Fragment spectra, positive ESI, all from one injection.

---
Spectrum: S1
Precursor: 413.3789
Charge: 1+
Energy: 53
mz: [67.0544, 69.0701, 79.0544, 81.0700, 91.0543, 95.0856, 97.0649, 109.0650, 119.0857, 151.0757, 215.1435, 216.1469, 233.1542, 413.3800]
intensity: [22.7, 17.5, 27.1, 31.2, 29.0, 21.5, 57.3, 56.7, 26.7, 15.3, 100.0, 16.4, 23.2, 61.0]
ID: Ion formula probably C29H49O+. It comes off at 3.5 min.
Peak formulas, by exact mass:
  m/z 413.3800 C29H49O+ precursor
  m/z 215.1435 C15H19O+ (loss of C14H30)
  m/z 119.0857 C9H11+
  m/z 109.0650 C7H9O+
  m/z 97.0649 C6H9O+
  m/z 95.0856 C7H11+
  m/z 91.0543 C7H7+
  m/z 81.0700 C6H9+
  m/z 79.0544 C6H7+
  m/z 69.0701 C5H9+
  m/z 67.0544 C5H7+

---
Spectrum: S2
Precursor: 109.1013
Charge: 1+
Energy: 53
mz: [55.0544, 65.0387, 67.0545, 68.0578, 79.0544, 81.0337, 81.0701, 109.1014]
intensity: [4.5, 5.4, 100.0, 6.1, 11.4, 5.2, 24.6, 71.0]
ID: Ion formula C8H13+; adduct and structure open. It comes off at 3.5 min.
Peak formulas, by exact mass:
  m/z 109.1014 C8H13+ precursor
  m/z 81.0701 C6H9+ (loss of C2H4)
  m/z 79.0544 C6H7+ (loss of C2H6)
  m/z 67.0545 C5H7+ (loss of C3H6)
  m/z 65.0387 C5H5+ (loss of C3H8)
  m/z 55.0544 C4H7+ (loss of C4H6)

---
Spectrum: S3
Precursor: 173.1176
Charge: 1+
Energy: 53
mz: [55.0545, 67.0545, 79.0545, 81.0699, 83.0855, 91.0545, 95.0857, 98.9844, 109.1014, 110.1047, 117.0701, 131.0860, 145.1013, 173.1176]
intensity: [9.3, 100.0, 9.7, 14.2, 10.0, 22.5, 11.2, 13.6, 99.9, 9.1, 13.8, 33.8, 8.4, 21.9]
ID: C9H17O3+; most likely C9H16O3 as [M+H]+. No structure assigned. It comes off at 3.5 min.
Ranked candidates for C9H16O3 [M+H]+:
  FA 9:1+1O, O=CCCCCCCCC(=O)O (14%)
  other (86%)
Peak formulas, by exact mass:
  m/z 173.1176 C9H17O3+ precursor
  m/z 109.1014 C8H13+ (loss of CH2O2 + H2O)
  m/z 95.0857 C7H11+ (loss of C2H6O3)
  m/z 91.0545 C7H7+ (loss of C2H10O3)
  m/z 83.0855 C6H11+ (loss of C3H6O3)
  m/z 81.0699 C6H9+ (loss of C3H8O3)
  m/z 79.0545 C6H7+ (loss of C3H10O3)
  m/z 67.0545 C5H7+ (loss of C4H10O3)
  m/z 55.0545 C4H7+ (loss of C5H10O3)

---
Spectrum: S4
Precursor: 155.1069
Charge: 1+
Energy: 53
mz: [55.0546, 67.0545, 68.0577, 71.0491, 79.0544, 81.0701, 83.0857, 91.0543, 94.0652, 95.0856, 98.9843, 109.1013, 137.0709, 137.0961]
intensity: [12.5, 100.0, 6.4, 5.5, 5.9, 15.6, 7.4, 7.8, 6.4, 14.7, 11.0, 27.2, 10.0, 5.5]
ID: C9H15O2+; most likely C9H14O2 as [M+H]+. No structure assigned. It comes off at 3.5 min.
Peak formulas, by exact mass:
  m/z 137.0961 C9H13O+ (loss of H2O)
  m/z 109.1013 C8H13+ (loss of CH2O2)
  m/z 95.0856 C7H11+ (loss of C2H4O2)
  m/z 91.0543 C7H7+ (loss of C2H8O2)
  m/z 83.0857 C6H11+ (loss of C3H4O2)
  m/z 81.0701 C6H9+ (loss of C3H6O2)
  m/z 79.0544 C6H7+ (loss of C3H8O2)
  m/z 71.0491 C4H7O+ (loss of C5H8O)
  m/z 67.0545 C5H7+ (loss of C4H8O2)
  m/z 55.0546 C4H7+ (loss of C5H8O2)

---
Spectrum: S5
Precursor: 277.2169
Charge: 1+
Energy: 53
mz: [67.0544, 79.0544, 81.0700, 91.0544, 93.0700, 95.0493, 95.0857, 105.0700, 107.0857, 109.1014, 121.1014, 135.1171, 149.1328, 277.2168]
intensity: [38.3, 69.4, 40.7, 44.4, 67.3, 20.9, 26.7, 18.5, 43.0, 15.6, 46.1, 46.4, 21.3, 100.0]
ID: Ion formula C18H29O2+; adduct and structure open. It comes off at 3.6 min.
Peak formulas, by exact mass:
  m/z 277.2168 C18H29O2+ precursor
  m/z 149.1328 C11H17+ (loss of C7H12O2)
  m/z 135.1171 C10H15+ (loss of C8H14O2)
  m/z 121.1014 C9H13+ (loss of C9H16O2)
  m/z 109.1014 C8H13+ (loss of C10H16O2)
  m/z 107.0857 C8H11+ (loss of C10H18O2)
  m/z 105.0700 C8H9+ (loss of C10H20O2)
  m/z 95.0857 C7H11+ (loss of C11H18O2)
  m/z 95.0493 C6H7O+ (loss of C12H22O)
  m/z 93.0700 C7H9+ (loss of C11H20O2)
  m/z 91.0544 C7H7+ (loss of C11H22O2)
  m/z 81.0700 C6H9+ (loss of C12H20O2)
  m/z 79.0544 C6H7+ (loss of C12H22O2)
  m/z 67.0544 C5H7+

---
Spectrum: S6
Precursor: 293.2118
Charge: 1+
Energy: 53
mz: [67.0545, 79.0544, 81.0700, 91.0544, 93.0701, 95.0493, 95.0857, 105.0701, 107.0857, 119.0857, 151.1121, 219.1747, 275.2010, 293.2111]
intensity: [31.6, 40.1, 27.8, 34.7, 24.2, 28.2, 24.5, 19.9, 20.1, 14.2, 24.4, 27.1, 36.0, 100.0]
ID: Ion formula C18H29O3+; adduct and structure open. It comes off at 3.6 min.
Peak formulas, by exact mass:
  m/z 293.2111 C18H29O3+ precursor
  m/z 275.2010 C18H27O2+ (loss of H2O)
  m/z 219.1747 C15H23O+ (loss of C3H6O2)
  m/z 151.1121 C10H15O+ (loss of C8H14O2)
  m/z 119.0857 C9H11+ (loss of C9H18O3)
  m/z 107.0857 C8H11+ (loss of C10H18O3)
  m/z 105.0701 C8H9+ (loss of C10H20O3)
  m/z 95.0857 C7H11+ (loss of C11H18O3)
  m/z 95.0493 C6H7O+ (loss of C12H22O2)
  m/z 93.0701 C7H9+
  m/z 91.0544 C7H7+
  m/z 81.0700 C6H9+
  m/z 79.0544 C6H7+
  m/z 67.0545 C5H7+

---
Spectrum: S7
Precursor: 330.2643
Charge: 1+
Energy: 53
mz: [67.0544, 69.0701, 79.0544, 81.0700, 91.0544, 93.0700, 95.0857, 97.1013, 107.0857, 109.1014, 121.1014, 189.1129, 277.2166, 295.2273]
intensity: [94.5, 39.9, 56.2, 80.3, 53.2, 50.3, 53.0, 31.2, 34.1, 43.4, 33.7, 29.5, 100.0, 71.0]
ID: Ion formula C18H36NO4+; adduct and structure open. It comes off at 3.6 min.
Peak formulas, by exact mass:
  m/z 295.2273 C18H31O3+ (loss of H2O + NH3)
  m/z 277.2166 C18H29O2+ (loss of 2 H2O + NH3)
  m/z 189.1129 C9H17O4+ (loss of C9H19N)
  m/z 121.1014 C9H13+
  m/z 109.1014 C8H13+
  m/z 107.0857 C8H11+
  m/z 97.1013 C7H13+
  m/z 95.0857 C7H11+
  m/z 93.0700 C7H9+
  m/z 91.0544 C7H7+
  m/z 81.0700 C6H9+
  m/z 79.0544 C6H7+
  m/z 69.0701 C5H9+
  m/z 67.0544 C5H7+

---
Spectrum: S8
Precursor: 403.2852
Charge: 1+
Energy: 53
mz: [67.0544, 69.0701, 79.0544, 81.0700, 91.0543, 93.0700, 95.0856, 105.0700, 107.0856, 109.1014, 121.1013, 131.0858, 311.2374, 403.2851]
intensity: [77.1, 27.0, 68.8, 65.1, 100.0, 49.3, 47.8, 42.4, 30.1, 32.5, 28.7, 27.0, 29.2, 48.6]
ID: Level 4: C25H38O4 | [M+H]+. It comes off at 3.6 min.
Peak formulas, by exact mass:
  m/z 403.2851 C25H39O4+ precursor
  m/z 311.2374 C22H31O+ (loss of C3H8O3)
  m/z 131.0858 C10H11+
  m/z 121.1013 C9H13+
  m/z 109.1014 C8H13+
  m/z 107.0856 C8H11+
  m/z 105.0700 C8H9+
  m/z 95.0856 C7H11+
  m/z 93.0700 C7H9+
  m/z 91.0543 C7H7+
  m/z 81.0700 C6H9+
  m/z 79.0544 C6H7+
  m/z 69.0701 C5H9+
  m/z 67.0544 C5H7+

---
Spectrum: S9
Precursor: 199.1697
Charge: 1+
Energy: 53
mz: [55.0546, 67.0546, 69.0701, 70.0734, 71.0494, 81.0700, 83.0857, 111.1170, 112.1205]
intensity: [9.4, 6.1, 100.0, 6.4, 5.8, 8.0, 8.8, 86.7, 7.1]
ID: Ion formula C12H23O2+; adduct and structure open. It comes off at 3.6 min.
Peak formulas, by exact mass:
  m/z 111.1170 C8H15+ (loss of C4H8O2)
  m/z 83.0857 C6H11+ (loss of C6H12O2)
  m/z 81.0700 C6H9+ (loss of C6H14O2)
  m/z 71.0494 C4H7O+ (loss of C8H16O)
  m/z 69.0701 C5H9+ (loss of C7H14O2)
  m/z 67.0546 C5H7+ (loss of C7H16O2)
  m/z 55.0546 C4H7+ (loss of C8H16O2)

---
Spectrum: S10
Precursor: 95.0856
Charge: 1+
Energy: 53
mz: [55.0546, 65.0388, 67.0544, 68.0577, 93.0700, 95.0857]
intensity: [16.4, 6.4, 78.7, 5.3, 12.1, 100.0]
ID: Ion formula C7H11+; adduct and structure open. Possibly an in-source product of S5. It comes off at 3.6 min.
Peak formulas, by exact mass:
  m/z 95.0857 C7H11+ precursor
  m/z 67.0544 C5H7+ (loss of C2H4)
  m/z 65.0388 C5H5+ (loss of C2H6)
  m/z 55.0546 C4H7+ (loss of C3H4)

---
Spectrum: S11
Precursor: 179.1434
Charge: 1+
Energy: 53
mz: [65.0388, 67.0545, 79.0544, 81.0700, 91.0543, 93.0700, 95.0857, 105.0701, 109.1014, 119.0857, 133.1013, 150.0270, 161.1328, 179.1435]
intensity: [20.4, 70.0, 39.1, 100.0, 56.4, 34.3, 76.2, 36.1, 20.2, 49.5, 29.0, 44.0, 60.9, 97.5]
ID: Ion formula C12H19O+; adduct and structure open. It comes off at 3.6 min.
Peak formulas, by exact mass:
  m/z 179.1435 C12H19O+ precursor
  m/z 161.1328 C12H17+ (loss of H2O)
  m/z 133.1013 C10H13+ (loss of C2H6O)
  m/z 119.0857 C9H11+ (loss of C3H8O)
  m/z 109.1014 C8H13+ (loss of C4H6O)
  m/z 105.0701 C8H9+ (loss of C4H10O)
  m/z 95.0857 C7H11+ (loss of C5H8O)
  m/z 93.0700 C7H9+ (loss of C5H10O)
  m/z 91.0543 C7H7+ (loss of C5H12O)
  m/z 81.0700 C6H9+ (loss of C6H10O)
  m/z 79.0544 C6H7+ (loss of C6H12O)
  m/z 67.0545 C5H7+ (loss of C7H12O)
  m/z 65.0388 C5H5+ (loss of C7H14O)

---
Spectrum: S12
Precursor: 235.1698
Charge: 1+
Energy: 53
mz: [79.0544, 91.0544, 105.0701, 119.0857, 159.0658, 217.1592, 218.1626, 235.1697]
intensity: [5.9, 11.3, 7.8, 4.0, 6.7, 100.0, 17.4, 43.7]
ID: Ion formula C15H23O2+; adduct and structure open. It comes off at 3.6 min.
Peak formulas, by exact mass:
  m/z 235.1697 C15H23O2+ precursor
  m/z 217.1592 C15H21O+ (loss of H2O)
  m/z 119.0857 C9H11+ (loss of C6H12O2)
  m/z 105.0701 C8H9+ (loss of C7H14O2)
  m/z 91.0544 C7H7+ (loss of C8H16O2)
  m/z 79.0544 C6H7+ (loss of C9H16O2)

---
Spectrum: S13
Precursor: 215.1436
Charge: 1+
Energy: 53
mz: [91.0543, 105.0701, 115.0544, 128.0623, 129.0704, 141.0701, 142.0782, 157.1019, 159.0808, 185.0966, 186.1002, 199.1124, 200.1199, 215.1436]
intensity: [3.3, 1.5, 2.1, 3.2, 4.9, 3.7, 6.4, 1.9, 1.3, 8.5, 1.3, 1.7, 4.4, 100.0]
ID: Ion formula C15H19O+; adduct and structure open. It comes off at 3.6 min.
Peak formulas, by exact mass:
  m/z 215.1436 C15H19O+ precursor
  m/z 200.1199 C14H16O+•
  m/z 199.1124 C14H15O+ (loss of CH4)
  m/z 185.0966 C13H13O+ (loss of C2H6)
  m/z 159.0808 C11H11O+ (loss of C4H8)
  m/z 157.1019 C12H13+ (loss of C3H6O)
  m/z 142.0782 C11H10+•
  m/z 141.0701 C11H9+ (loss of C4H10O)
  m/z 129.0704 C10H9+ (loss of C5H10O)
  m/z 128.0623 C10H8+•
  m/z 115.0544 C9H7+ (loss of C6H12O)
  m/z 105.0701 C8H9+ (loss of C7H10O)
  m/z 91.0543 C7H7+ (loss of C8H12O)

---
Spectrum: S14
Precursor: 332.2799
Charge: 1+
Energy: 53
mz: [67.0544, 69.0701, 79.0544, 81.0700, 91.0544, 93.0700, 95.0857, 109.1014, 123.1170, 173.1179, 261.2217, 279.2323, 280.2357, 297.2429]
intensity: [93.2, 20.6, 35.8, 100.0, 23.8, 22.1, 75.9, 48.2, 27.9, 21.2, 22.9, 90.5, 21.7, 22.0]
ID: C18H38NO4+; most likely C18H34O4 as [M+NH4]+. No structure assigned. It comes off at 3.6 min.
Peak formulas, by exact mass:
  m/z 297.2429 C18H33O3+ (loss of H2O + NH3)
  m/z 279.2323 C18H31O2+ (loss of 2 H2O + NH3)
  m/z 261.2217 C18H29O+ (loss of H9NO3)
  m/z 173.1179 C9H17O3+ (loss of C9H21NO)
  m/z 123.1170 C9H15+
  m/z 109.1014 C8H13+
  m/z 95.0857 C7H11+
  m/z 93.0700 C7H9+
  m/z 91.0544 C7H7+
  m/z 81.0700 C6H9+
  m/z 79.0544 C6H7+
  m/z 69.0701 C5H9+
  m/z 67.0544 C5H7+

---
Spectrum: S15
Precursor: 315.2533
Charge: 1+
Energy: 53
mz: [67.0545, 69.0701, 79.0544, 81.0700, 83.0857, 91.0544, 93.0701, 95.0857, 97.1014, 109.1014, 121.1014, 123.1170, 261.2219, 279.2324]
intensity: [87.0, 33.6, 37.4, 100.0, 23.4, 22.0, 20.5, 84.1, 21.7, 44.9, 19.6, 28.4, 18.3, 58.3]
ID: C18H35O4+; most likely C18H34O4 as [M+H]+. No structure assigned. It comes off at 3.6 min.
Ranked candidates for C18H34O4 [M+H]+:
  18-hydroxy-(9,10)-epoxy-octadecanoate, O=C(O)CCCCCCCC1OC1CCCCCCCCO (10%)
  other (90%)
Peak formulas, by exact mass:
  m/z 279.2324 C18H31O2+ (loss of 2 H2O)
  m/z 261.2219 C18H29O+ (loss of 3 H2O)
  m/z 123.1170 C9H15+ (loss of C9H20O4)
  m/z 121.1014 C9H13+ (loss of C9H22O4)
  m/z 109.1014 C8H13+
  m/z 97.1014 C7H13+
  m/z 95.0857 C7H11+
  m/z 93.0701 C7H9+
  m/z 91.0544 C7H7+
  m/z 83.0857 C6H11+
  m/z 81.0700 C6H9+
  m/z 79.0544 C6H7+
  m/z 69.0701 C5H9+
  m/z 67.0545 C5H7+

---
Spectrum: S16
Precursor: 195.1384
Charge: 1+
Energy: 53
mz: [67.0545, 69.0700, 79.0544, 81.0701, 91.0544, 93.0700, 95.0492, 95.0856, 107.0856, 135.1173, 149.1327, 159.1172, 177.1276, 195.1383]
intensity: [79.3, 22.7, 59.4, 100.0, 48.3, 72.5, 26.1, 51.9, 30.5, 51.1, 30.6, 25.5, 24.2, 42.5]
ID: Ion formula C12H19O2+; adduct and structure open. It comes off at 3.7 min.
Peak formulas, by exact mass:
  m/z 195.1383 C12H19O2+ precursor
  m/z 177.1276 C12H17O+ (loss of H2O)
  m/z 159.1172 C12H15+ (loss of 2 H2O)
  m/z 149.1327 C11H17+ (loss of CH2O2)
  m/z 135.1173 C10H15+ (loss of C2H4O2)
  m/z 107.0856 C8H11+ (loss of C4H8O2)
  m/z 95.0856 C7H11+ (loss of C5H8O2)
  m/z 95.0492 C6H7O+ (loss of C6H12O)
  m/z 93.0700 C7H9+ (loss of C5H10O2)
  m/z 91.0544 C7H7+ (loss of C5H12O2)
  m/z 81.0701 C6H9+ (loss of C6H10O2)
  m/z 79.0544 C6H7+ (loss of C6H12O2)
  m/z 69.0700 C5H9+ (loss of C7H10O2)
  m/z 67.0545 C5H7+ (loss of C7H12O2)

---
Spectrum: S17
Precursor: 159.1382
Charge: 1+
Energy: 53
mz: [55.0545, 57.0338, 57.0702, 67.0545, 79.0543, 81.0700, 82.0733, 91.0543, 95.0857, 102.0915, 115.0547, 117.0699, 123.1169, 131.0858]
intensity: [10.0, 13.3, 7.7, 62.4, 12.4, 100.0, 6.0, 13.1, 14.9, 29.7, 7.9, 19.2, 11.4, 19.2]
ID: C9H19O2+; most likely C9H18O2 as [M+H]+. No structure assigned. It comes off at 3.7 min.
Ranked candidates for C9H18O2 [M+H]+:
  9-hydroxynonan-2-one, CC(=O)CCCCCCCO (11%)
  2-cyclohexylpropane-1,3-diol, OCC(CO)C1CCCCC1 (4%)
  other (85%)
Peak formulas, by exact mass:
  m/z 123.1169 C9H15+ (loss of 2 H2O)
  m/z 95.0857 C7H11+ (loss of C2H8O2)
  m/z 81.0700 C6H9+ (loss of C3H10O2)
  m/z 79.0543 C6H7+ (loss of C3H12O2)
  m/z 67.0545 C5H7+ (loss of C4H12O2)
  m/z 57.0702 C4H9+ (loss of C5H10O2)
  m/z 57.0338 C3H5O+ (loss of C6H14O)
  m/z 55.0545 C4H7+ (loss of C5H12O2)

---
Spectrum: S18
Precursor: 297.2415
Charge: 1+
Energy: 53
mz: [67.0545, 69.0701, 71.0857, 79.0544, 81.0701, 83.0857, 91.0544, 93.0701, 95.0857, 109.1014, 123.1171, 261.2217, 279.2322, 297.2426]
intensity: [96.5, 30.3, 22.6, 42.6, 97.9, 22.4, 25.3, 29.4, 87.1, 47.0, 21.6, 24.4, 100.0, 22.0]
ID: Ion formula C18H33O3+; adduct and structure open. May be an in-source fragment of S14. It comes off at 3.7 min.
Peak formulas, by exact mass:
  m/z 297.2426 C18H33O3+ precursor
  m/z 279.2322 C18H31O2+ (loss of H2O)
  m/z 261.2217 C18H29O+ (loss of 2 H2O)
  m/z 123.1171 C9H15+ (loss of C9H18O3)
  m/z 109.1014 C8H13+ (loss of C10H20O3)
  m/z 95.0857 C7H11+
  m/z 93.0701 C7H9+
  m/z 91.0544 C7H7+
  m/z 83.0857 C6H11+
  m/z 81.0701 C6H9+
  m/z 79.0544 C6H7+
  m/z 71.0857 C5H11+
  m/z 69.0701 C5H9+
  m/z 67.0545 C5H7+

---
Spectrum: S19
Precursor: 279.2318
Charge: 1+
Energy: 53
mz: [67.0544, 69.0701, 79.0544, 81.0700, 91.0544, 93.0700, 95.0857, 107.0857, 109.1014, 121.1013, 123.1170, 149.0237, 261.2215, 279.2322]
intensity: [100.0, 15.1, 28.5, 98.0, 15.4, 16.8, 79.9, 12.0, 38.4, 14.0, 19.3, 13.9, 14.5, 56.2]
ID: Ion formula C18H31O2+; adduct and structure open. Likely class: Fatty Acyls. Possibly formed in the source. Co-elutes with S14, which gives this ion as a fragment: possibly formed in the source. It comes off at 3.7 min.
Peak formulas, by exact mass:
  m/z 279.2322 C18H31O2+ precursor
  m/z 261.2215 C18H29O+ (loss of H2O)
  m/z 123.1170 C9H15+ (loss of C9H16O2)
  m/z 121.1013 C9H13+ (loss of C9H18O2)
  m/z 109.1014 C8H13+ (loss of C10H18O2)
  m/z 107.0857 C8H11+ (loss of C10H20O2)
  m/z 95.0857 C7H11+ (loss of C11H20O2)
  m/z 93.0700 C7H9+ (loss of C11H22O2)
  m/z 91.0544 C7H7+ (loss of C11H24O2)
  m/z 81.0700 C6H9+ (loss of C12H22O2)
  m/z 79.0544 C6H7+
  m/z 69.0701 C5H9+
  m/z 67.0544 C5H7+

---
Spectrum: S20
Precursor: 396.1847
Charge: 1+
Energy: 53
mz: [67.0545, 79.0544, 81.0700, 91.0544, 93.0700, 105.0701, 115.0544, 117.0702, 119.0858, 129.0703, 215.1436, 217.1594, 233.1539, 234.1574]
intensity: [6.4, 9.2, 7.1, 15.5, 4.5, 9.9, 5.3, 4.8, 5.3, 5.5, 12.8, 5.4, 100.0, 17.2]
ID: Ion formula probably C20H30NO5S+. It comes off at 3.7 min.
Peak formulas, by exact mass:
  m/z 233.1539 C15H21O2+ (loss of C5H9NO3S)
  m/z 217.1594 C15H21O+ (loss of C5H9NO4S)
  m/z 215.1436 C15H19O+ (loss of C5H11NO4S)
  m/z 129.0703 C10H9+
  m/z 119.0858 C9H11+
  m/z 117.0702 C9H9+
  m/z 115.0544 C9H7+
  m/z 105.0701 C8H9+
  m/z 93.0700 C7H9+
  m/z 91.0544 C7H7+
  m/z 81.0700 C6H9+
  m/z 79.0544 C6H7+
  m/z 67.0545 C5H7+

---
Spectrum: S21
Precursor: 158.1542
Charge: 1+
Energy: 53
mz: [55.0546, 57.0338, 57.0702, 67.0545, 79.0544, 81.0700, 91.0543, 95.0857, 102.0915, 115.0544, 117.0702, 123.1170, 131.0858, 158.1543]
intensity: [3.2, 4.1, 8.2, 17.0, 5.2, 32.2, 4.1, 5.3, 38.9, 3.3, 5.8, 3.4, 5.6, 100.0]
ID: Ion formula C9H20NO+; adduct and structure open. It comes off at 3.8 min.
Peak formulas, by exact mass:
  m/z 158.1543 C9H20NO+ precursor
  m/z 123.1170 C9H15+ (loss of H2O + NH3)
  m/z 102.0915 C5H12NO+ (loss of C4H8)
  m/z 95.0857 C7H11+ (loss of C2H9NO)
  m/z 81.0700 C6H9+ (loss of C3H11NO)
  m/z 79.0544 C6H7+ (loss of C3H13NO)
  m/z 67.0545 C5H7+ (loss of C4H13NO)
  m/z 57.0702 C4H9+ (loss of C5H11NO)
  m/z 57.0338 C3H5O+ (loss of C6H15N)
  m/z 55.0546 C4H7+ (loss of C5H13NO)

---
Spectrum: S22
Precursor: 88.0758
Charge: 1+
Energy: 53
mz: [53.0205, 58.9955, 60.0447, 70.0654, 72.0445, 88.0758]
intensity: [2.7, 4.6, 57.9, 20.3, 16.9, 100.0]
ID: C4H10NO+; most likely C4H9NO as [M+H]+. No structure assigned. It comes off at 3.8 min.
Ranked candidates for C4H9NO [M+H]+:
  N-ethylacetamide, CCNC(C)=O (30%)
  Butyramide, CCCC(N)=O (9%)
  [(2S,3S)-3-methylaziridin-2-yl]methanol, CC1NC1CO (in silico) (3%)
  other (58%)
Peak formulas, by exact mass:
  m/z 88.0758 C4H10NO+ precursor
  m/z 72.0445 C3H6NO+ (loss of CH4)
  m/z 70.0654 C4H8N+ (loss of H2O)
  m/z 60.0447 C2H6NO+ (loss of C2H4)

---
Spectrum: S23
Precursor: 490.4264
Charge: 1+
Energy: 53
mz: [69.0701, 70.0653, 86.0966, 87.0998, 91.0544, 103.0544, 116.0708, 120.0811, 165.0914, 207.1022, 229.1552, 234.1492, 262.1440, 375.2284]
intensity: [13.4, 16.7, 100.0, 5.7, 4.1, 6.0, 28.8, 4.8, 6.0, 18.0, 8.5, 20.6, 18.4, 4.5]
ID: Ion formula C31H56NO3+; adduct and structure open. It comes off at 3.8 min.
Peak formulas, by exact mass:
  m/z 234.1492 C14H20NO2+
  m/z 207.1022 C12H15O3+
  m/z 165.0914 C10H13O2+
  m/z 103.0544 C8H7+
  m/z 91.0544 C7H7+
  m/z 69.0701 C5H9+

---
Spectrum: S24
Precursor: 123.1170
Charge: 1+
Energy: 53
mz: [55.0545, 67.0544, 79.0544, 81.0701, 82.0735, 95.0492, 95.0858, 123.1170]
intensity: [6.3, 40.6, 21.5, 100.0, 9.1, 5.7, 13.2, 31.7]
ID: Ion formula C9H15+; adduct and structure open. It comes off at 3.8 min.
Peak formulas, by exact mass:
  m/z 123.1170 C9H15+ precursor
  m/z 95.0858 C7H11+ (loss of C2H4)
  m/z 81.0701 C6H9+ (loss of C3H6)
  m/z 79.0544 C6H7+ (loss of C3H8)
  m/z 67.0544 C5H7+ (loss of C4H8)
  m/z 55.0545 C4H7+ (loss of C5H8)

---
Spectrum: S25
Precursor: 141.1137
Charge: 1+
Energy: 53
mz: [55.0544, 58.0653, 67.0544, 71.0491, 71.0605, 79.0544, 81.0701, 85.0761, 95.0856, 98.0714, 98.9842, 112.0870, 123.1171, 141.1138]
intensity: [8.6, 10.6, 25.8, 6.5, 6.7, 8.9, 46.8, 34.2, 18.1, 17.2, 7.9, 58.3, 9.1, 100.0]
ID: C6H13N4+; most likely C6H12N4 as [M+H]+. No structure assigned. It comes off at 3.8 min.
Ranked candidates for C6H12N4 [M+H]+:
  Methenamine, C1N2CN3CN1CN(C2)C3 (30%)
  1,3,5,7-tetrazatricyclo[5.1.1.13,5]decane, C1N2CN1CN1CN(C1)C2 (15%)
  1,3,6,8-tetrazatricyclo[4.3.1.03,8]decane, C1CN2CN3CN1CN2C3 (5%)
  other (50%)
Peak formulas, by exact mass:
  m/z 141.1138 C6H13N4+ precursor
  m/z 112.0870 C5H10N3+ (loss of CH3N)
  m/z 98.0714 C4H8N3+ (loss of C2H5N)
  m/z 85.0761 C4H9N2+ (loss of C2H4N2)
  m/z 71.0605 C3H7N2+ (loss of C3H6N2)
  m/z 58.0653 C3H8N+ (loss of C3H5N3)
  m/z 55.0544 C4H7+ (loss of C2H6N4)

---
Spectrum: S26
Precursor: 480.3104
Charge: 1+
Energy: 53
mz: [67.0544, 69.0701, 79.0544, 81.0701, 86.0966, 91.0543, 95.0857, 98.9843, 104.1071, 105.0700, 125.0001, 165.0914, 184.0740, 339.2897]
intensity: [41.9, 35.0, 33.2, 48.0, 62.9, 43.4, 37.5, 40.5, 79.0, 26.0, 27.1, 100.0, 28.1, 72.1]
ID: Ion formula C23H47NO7P+; adduct and structure open. It comes off at 3.9 min.
Peak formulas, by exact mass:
  m/z 339.2897 C21H39O3+ (loss of C2H8NO4P)
  m/z 184.0740 C5H15NO4P+
  m/z 165.0914 C10H13O2+
  m/z 125.0001 C2H6O4P+
  m/z 105.0700 C8H9+
  m/z 104.1071 C5H14NO+
  m/z 98.9843 H4O4P+
  m/z 95.0857 C7H11+
  m/z 91.0543 C7H7+
  m/z 86.0966 C5H12N+
  m/z 81.0701 C6H9+
  m/z 79.0544 C6H7+
  m/z 69.0701 C5H9+
  m/z 67.0544 C5H7+

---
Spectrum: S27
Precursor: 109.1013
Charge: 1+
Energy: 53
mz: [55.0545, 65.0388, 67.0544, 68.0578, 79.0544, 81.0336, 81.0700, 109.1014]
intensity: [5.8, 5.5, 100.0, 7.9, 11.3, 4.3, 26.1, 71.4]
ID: Ion formula C8H13+; adduct and structure open. It comes off at 3.9 min.
Peak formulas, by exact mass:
  m/z 109.1014 C8H13+ precursor
  m/z 81.0700 C6H9+ (loss of C2H4)
  m/z 79.0544 C6H7+ (loss of C2H6)
  m/z 67.0544 C5H7+ (loss of C3H6)
  m/z 65.0388 C5H5+ (loss of C3H8)
  m/z 55.0545 C4H7+ (loss of C4H6)

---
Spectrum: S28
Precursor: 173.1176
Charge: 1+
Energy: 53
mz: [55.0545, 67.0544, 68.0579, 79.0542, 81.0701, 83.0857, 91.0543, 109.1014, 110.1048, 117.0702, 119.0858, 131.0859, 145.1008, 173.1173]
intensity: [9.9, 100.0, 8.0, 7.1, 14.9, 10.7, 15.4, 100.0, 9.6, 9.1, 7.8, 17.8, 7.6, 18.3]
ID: Ion formula C9H17O3+; adduct and structure open. It comes off at 3.9 min.
Peak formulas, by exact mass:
  m/z 173.1173 C9H17O3+ precursor
  m/z 119.0858 C9H11+ (loss of 3 H2O)
  m/z 109.1014 C8H13+ (loss of CH2O2 + H2O)
  m/z 91.0543 C7H7+ (loss of C2H10O3)
  m/z 83.0857 C6H11+ (loss of C3H6O3)
  m/z 81.0701 C6H9+ (loss of C3H8O3)
  m/z 79.0542 C6H7+ (loss of C3H10O3)
  m/z 67.0544 C5H7+ (loss of C4H10O3)
  m/z 55.0545 C4H7+ (loss of C5H10O3)

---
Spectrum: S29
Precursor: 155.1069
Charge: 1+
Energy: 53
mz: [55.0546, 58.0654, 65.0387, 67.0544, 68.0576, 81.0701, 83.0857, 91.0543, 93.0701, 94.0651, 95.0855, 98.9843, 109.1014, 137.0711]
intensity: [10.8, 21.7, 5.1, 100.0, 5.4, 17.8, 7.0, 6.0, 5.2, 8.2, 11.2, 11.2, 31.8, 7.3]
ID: Ion formula C9H15O2+; adduct and structure open. Another ion of the same compound would help confirm this. It comes off at 3.9 min.
Peak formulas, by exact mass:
  m/z 109.1014 C8H13+ (loss of CH2O2)
  m/z 95.0855 C7H11+ (loss of C2H4O2)
  m/z 93.0701 C7H9+ (loss of C2H6O2)
  m/z 91.0543 C7H7+ (loss of C2H8O2)
  m/z 83.0857 C6H11+ (loss of C3H4O2)
  m/z 81.0701 C6H9+ (loss of C3H6O2)
  m/z 67.0544 C5H7+ (loss of C4H8O2)
  m/z 65.0387 C5H5+ (loss of C4H10O2)
  m/z 55.0546 C4H7+ (loss of C5H8O2)

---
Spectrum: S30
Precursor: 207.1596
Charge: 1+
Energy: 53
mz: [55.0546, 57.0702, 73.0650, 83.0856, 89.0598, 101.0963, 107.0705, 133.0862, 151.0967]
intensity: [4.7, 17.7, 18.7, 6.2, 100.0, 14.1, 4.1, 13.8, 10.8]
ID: Ion formula C10H23O4+; adduct and structure open. Likely class: Organooxygen compounds. It comes off at 3.9 min.
Peak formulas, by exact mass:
  m/z 151.0967 C6H15O4+ (loss of C4H8)
  m/z 133.0862 C6H13O3+ (loss of C4H10O)
  m/z 107.0705 C4H11O3+ (loss of C6H12O)
  m/z 101.0963 C6H13O+ (loss of C4H10O3)
  m/z 89.0598 C4H9O2+ (loss of C6H14O2)
  m/z 83.0856 C6H11+ (loss of C4H12O4)
  m/z 73.0650 C4H9O+ (loss of C6H14O3)
  m/z 57.0702 C4H9+ (loss of C6H14O4)
  m/z 55.0546 C4H7+ (loss of C6H16O4)

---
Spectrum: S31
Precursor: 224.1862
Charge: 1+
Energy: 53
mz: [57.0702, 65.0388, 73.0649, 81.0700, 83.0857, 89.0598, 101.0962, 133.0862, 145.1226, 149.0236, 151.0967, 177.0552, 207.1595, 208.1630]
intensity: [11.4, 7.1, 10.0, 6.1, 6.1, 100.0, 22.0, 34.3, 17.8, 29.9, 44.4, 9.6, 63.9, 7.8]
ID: Triethylene glycol monobutyl ether, CCCCOCCOCCOCCO; C10H22O4, [M+NH4]+. No standard was run. Likely class: Organooxygen compounds. It comes off at 3.9 min.
Ranked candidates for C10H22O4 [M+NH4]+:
  Triethylene glycol monobutyl ether, CCCCOCCOCCOCCO (94%)
  other (6%)
Peak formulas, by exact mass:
  m/z 207.1595 C10H23O4+ (loss of NH3)
  m/z 151.0967 C6H15O4+ (loss of C4H11N)
  m/z 145.1226 C8H17O2+ (loss of C2H9NO2)
  m/z 101.0962 C6H13O+ (loss of C4H13NO3)
  m/z 89.0598 C4H9O2+ (loss of C6H17NO2)
  m/z 83.0857 C6H11+ (loss of C4H15NO4)
  m/z 81.0700 C6H9+ (loss of C4H17NO4)
  m/z 73.0649 C4H9O+ (loss of C6H17NO3)
  m/z 65.0388 C5H5+ (loss of C5H21NO4)
  m/z 57.0702 C4H9+ (loss of C6H17NO4)

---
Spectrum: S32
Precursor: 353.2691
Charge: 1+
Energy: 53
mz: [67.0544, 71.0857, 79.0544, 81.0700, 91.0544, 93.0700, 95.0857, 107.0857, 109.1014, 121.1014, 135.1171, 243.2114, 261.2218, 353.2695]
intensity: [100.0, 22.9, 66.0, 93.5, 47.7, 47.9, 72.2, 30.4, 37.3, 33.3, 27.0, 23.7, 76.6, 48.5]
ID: Ion formula C21H37O4+; adduct and structure open. Likely class: Fatty Acyls. It comes off at 3.9 min.
Peak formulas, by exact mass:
  m/z 353.2695 C21H37O4+ precursor
  m/z 261.2218 C18H29O+ (loss of C3H8O3)
  m/z 243.2114 C18H27+ (loss of C3H10O4)
  m/z 135.1171 C10H15+
  m/z 121.1014 C9H13+
  m/z 109.1014 C8H13+
  m/z 107.0857 C8H11+
  m/z 95.0857 C7H11+
  m/z 93.0700 C7H9+
  m/z 91.0544 C7H7+
  m/z 81.0700 C6H9+
  m/z 79.0544 C6H7+
  m/z 71.0857 C5H11+
  m/z 67.0544 C5H7+

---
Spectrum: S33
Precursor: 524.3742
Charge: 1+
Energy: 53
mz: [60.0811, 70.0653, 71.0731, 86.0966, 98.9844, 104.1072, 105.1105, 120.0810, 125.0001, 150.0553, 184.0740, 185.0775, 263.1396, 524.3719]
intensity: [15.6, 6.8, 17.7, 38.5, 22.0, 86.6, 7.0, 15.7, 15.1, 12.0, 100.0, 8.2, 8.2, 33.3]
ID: LPC 18:0, C26H54NO7P, [M+H]+; lysophosphatidylcholine by its class-specific fragments. It comes off at 3.9 min.
Peak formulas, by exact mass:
  m/z 524.3719 C26H55NO7P+ precursor
  m/z 184.0740 C5H15NO4P+
  m/z 150.0553 C8H8NO2+
  m/z 125.0001 C2H6O4P+
  m/z 120.0810 C8H10N+
  m/z 104.1072 C5H14NO+
  m/z 98.9844 H4O4P+
  m/z 86.0966 C5H12N+
  m/z 70.0653 C4H8N+
  m/z 60.0811 C3H10N+

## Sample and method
Species named by the depositors: Mus musculus
MS platform: Thermo Q Exactive Orbitrap
Sample metadata: material: Feces; chromatography: HILIC; Merck SeQuant ZIC-pHILIC (150 x 2.1mm,5um)
Dataset: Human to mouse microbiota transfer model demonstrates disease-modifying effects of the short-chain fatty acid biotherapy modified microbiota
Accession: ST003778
